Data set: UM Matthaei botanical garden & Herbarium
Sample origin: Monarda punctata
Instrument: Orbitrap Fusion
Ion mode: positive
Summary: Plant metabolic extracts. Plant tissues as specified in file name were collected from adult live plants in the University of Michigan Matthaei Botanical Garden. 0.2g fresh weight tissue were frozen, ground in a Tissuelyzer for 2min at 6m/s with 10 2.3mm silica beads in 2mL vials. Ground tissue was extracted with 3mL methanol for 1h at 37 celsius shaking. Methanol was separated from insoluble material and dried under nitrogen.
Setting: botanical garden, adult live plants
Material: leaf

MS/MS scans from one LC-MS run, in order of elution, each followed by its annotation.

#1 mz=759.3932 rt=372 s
222.937; 1
227.054; 2 <C8H12NaO6+>
261.174; 1
271.042; 19 <C9H12NaO8+>
511.340; 16 <C30H48NaO5+>
549.162; 1
577.842; 1
602.606; 1
715.403; 10 <C38H60NaO11+ loss of CO2>
759.393; 100 <precursor>
Call: C39H60NaO13+; most likely C39H60O13 as [M+Na]+. No structure assigned.

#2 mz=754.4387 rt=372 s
85.029; 20 <C4H5O2+>
97.029; 11 <C5H5O2+>
105.019; 13 <C3H5O4+>
109.029; 10 <C6H5O2+>
127.039; 29 <C6H7O3+>
145.050; 15 <C6H9O4+>
147.117; 10 <C11H15+>
159.029; 9 <C6H7O5+>
163.149; 7 <C12H19+>
175.148; 8 <C13H19+>
187.149; 25 <C14H19+>
189.164; 43 <C14H21+>
201.164; 90 <C15H21+>
203.180; 9 <C15H23+>
205.159; 88 <C14H21O+>
207.174; 27 <C14H23O+>
215.179; 8 <C16H23+>
219.174; 17 <C15H23O+>
223.170; 8 <C14H23O2+>
231.050; 8 <C9H11O7+>
247.169; 12 <C16H23O2+>
389.320; 11 <C29H41+>
407.331; 100 <C29H43O+>
425.342; 68 <C29H45O2+>
435.327; 24 <C30H43O2+>
443.352; 15 <C29H47O3+>
453.337; 61 <C30H45O3+>
471.346; 22 <C30H47O4+>
Call: C39H64NO13+; most likely C39H60O13 as [M+NH4]+. No structure assigned. Likely class: Prenol lipids.

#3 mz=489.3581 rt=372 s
99.081; 5
107.086; 6 <C8H11+>
119.086; 9 <C9H11+>
121.102; 5 <C9H13+>
131.086; 6 <C10H11+>
133.101; 8 <C10H13+>
135.117; 6 <C10H15+>
145.102; 6 <C11H13+>
147.117; 21 <C11H15+>
161.133; 8 <C12H17+>
163.148; 6
173.133; 6 <C13H17+>
175.148; 8 <C13H19+>
177.164; 11 <C13H21+>
187.148; 34 <C14H19+>
189.164; 45 <C14H21+>
191.180; 6 <C14H23+>
201.164; 100 <C15H21+>
203.180; 8
205.159; 76 <C14H21O+>
207.174; 19 <C14H23O+>
215.180; 7
219.175; 19 <C15H23O+>
353.284; 7
389.321; 6
407.331; 48 <C29H43O+ loss of CH6O4>
425.342; 30 <C29H45O2+ loss of CH2O2 + H2O>
453.337; 29 <C30H45O3+ loss of 2 H2O>
Call: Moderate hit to euscaphic acid, CC1CCC2(C(=O)O)CCC3(C)C(=CCC4C5(C)CC(O)C(O)C(C)(C)C5CCC43C)C2C1(C)O; C30H48O5 as [M+H]+. The formula is firmer than the structure. The spectrum does not separate it from arjunic acid (CC1(C)CCC2(C(=O)O)CCC3(C)C(=CCC4C5(C)CC(O)C(O)C(C)(C)C5CCC43C)C2C1O).

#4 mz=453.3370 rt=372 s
95.086; 15 <C7H11+>
107.086; 12 <C8H11+>
109.102; 11 <C8H13+>
119.086; 17 <C9H11+>
121.101; 12 <C9H13+>
133.101; 15 <C10H13+>
135.117; 11 <C10H15+>
145.101; 17 <C11H13+>
147.117; 19 <C11H15+>
149.133; 10 <C11H17+>
159.117; 18 <C12H15+>
161.133; 14 <C12H17+>
173.133; 18 <C13H17+>
175.148; 19 <C13H19+>
177.164; 16 <C13H21+>
187.148; 42 <C14H19+>
189.164; 83 <C14H21+>
191.180; 10 <C14H23+>
199.148; 14 <C15H19+>
201.164; 100 <C15H21+>
203.180; 22 <C15H23+>
205.159; 59 <C14H21O+>
213.164; 15 <C16H21+>
215.180; 21 <C16H23+>
219.175; 17 <C15H23O+>
407.331; 66 <C29H43O+ loss of CH2O2>
435.326; 21 <C30H43O2+ loss of H2O>
453.337; 75 <precursor>
Call: Ion formula C30H45O3+; adduct and structure open.

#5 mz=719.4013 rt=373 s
69.034; 12 <C4H5O+>
85.029; 75 <C4H5O2+>
87.008; 22 <C3H3O3+>
97.029; 22 <C5H5O2+>
105.019; 92 <C3H5O4+>
109.029; 25 <C6H5O2+>
109.102; 12 <C8H13+>
119.086; 13 <C9H11+>
127.039; 99 <C6H7O3+>
135.118; 12 <C10H15+>
145.050; 35 <C6H9O4+>
149.133; 22 <C11H17+>
175.148; 18 <C13H19+>
177.164; 20 <C13H21+>
187.148; 27 <C14H19+>
189.164; 45 <C14H21+>
191.180; 16 <C14H23+>
201.164; 80 <C15H21+>
203.180; 21 <C15H23+>
205.159; 100 <C14H21O+>
207.175; 15 <C14H23O+>
231.050; 31 <C9H11O7+>
247.169; 24 <C16H23O2+>
389.320; 16 <C29H41+>
407.331; 100 <C29H43O+>
425.341; 36 <C29H45O2+>
435.326; 75 <C30H43O2+>
453.338; 26 <C30H45O3+>
Call: Ion formula C39H59O12+; adduct and structure open.

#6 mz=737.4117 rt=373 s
85.029; 22 <C4H5O2+>
95.086; 9 <C7H11+>
97.029; 11 <C5H5O2+>
105.019; 20 <C3H5O4+>
119.086; 11 <C9H11+>
127.039; 24 <C6H7O3+>
145.050; 9 <C6H9O4+>
147.117; 21 <C11H15+>
149.133; 14 <C11H17+>
177.165; 13 <C13H21+>
187.149; 37 <C14H19+>
189.164; 42 <C14H21+>
191.180; 13 <C14H23+>
201.164; 100 <C15H21+>
203.179; 13 <C15H23+>
205.159; 77 <C14H21O+>
207.175; 23 <C14H23O+>
213.163; 11
215.179; 11 <C16H23+>
219.175; 18 <C15H23O+>
247.169; 12 <C16H23O2+>
353.282; 9
389.322; 11 <C29H41+>
407.330; 79 <C29H43O+>
425.344; 35
435.327; 23 <C30H43O2+>
453.337; 66 <C30H45O3+>
471.348; 16 <C30H47O4+>
Call: C39H61O13+; most likely C39H60O13 as [M+H]+. No structure assigned.

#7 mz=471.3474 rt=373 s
95.086; 6 <C7H11+>
119.086; 8 <C9H11+>
131.086; 8 <C10H11+>
133.101; 7 <C10H13+>
135.117; 6 <C10H15+>
145.101; 6 <C11H13+>
147.117; 24 <C11H15+>
149.133; 9 <C11H17+>
159.117; 6 <C12H15+>
161.132; 6 <C12H17+>
173.133; 6 <C13H17+>
175.149; 9 <C13H19+>
177.164; 13 <C13H21+>
187.148; 31 <C14H19+>
189.164; 21 <C14H21+>
191.180; 6 <C14H23+>
201.164; 99 <C15H21+>
203.179; 7 <C15H23+>
205.159; 100 <C14H21O+>
207.174; 17 <C14H23O+>
219.174; 19 <C15H23O+>
353.285; 8 <C25H37O+ loss of C5H10O3>
389.321; 6 <C29H41+ loss of CH6O4>
407.331; 41 <C29H43O+ loss of CH2O2 + H2O>
425.342; 27 <C29H45O2+ loss of CH2O2>
435.327; 6 <C30H43O2+ loss of 2 H2O>
453.338; 13 <C30H45O3+ loss of H2O>
471.348; 8 <precursor>
Call: Ion formula C30H47O4+; adduct and structure open.

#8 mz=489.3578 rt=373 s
107.086; 6 <C8H11+>
109.102; 6 <C8H13+>
119.086; 11 <C9H11+>
131.086; 8 <C10H11+>
133.101; 11 <C10H13+>
147.117; 24 <C11H15+>
149.133; 6 <C11H17+>
159.117; 9 <C12H15+>
161.133; 8 <C12H17+>
163.148; 8
173.133; 6 <C13H17+>
175.148; 10 <C13H19+>
177.164; 14 <C13H21+>
187.148; 39 <C14H19+>
189.164; 51 <C14H21+>
191.180; 8 <C14H23+>
201.164; 100 <C15H21+>
203.179; 10
205.159; 93 <C14H21O+>
207.174; 23 <C14H23O+>
215.179; 8
219.174; 19 <C15H23O+>
223.170; 6
353.282; 7
407.331; 57 <C29H43O+ loss of CH6O4>
425.341; 37 <C29H45O2+ loss of CH2O2 + H2O>
453.337; 38 <C30H45O3+ loss of 2 H2O>
471.347; 8
Call: Level 3: C30H48O5 | [M+H]+ | euscaphic acid or isomer | CC12CCC3C(C)(C)C(O)C(O)CC3(C)C1CC=C1C3C(C(=O)O)(CCC(C)C3(C)O)CCC12C The spectrum does not separate it from uncaric acid (CC1CCC2(C(=O)O)CCC3(C)C(=CCC4C5(C)CCC(O)C(C)(C)C5C(O)CC43C)C2C1(C)O).
